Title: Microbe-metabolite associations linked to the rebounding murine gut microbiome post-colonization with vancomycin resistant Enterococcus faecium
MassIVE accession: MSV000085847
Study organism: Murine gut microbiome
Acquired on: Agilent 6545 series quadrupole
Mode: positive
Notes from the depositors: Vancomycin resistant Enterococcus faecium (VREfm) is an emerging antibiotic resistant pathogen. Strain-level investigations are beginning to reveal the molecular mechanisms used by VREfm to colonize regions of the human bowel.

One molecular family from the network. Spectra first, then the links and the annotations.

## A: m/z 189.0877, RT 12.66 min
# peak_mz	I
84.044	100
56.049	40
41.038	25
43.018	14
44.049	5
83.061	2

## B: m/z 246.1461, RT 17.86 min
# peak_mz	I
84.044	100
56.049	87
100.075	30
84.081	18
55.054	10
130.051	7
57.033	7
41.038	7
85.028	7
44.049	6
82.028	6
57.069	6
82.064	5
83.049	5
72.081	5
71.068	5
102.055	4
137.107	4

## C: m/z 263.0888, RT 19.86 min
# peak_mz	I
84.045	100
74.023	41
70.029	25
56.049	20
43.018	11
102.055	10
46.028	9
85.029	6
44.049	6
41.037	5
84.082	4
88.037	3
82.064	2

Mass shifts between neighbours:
B vs A: delta m/z 57.058, +C3H7N
C vs A: delta m/z 74.001, +C2H2O3

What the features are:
A: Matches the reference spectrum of Aceglutamide. Formula C7H12N2O4, ion [M+H]+, structure OC(=N)CCC(N=C(C)O)C(=O)O.
B: Ion C10H20N3O4+, likely [M+H]+ of C10H19N3O4; structure open.
C: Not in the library, but it fragments like spaglumic acid (CC(=O)NC(CC(=O)O)C(=O)NC(CCC(=O)O)C(=O)O) offset by -42.0106 = -C2H2O. Ion C9H15N2O7+, neutral C9H14N2O7. Treat the relationship as a lead only.
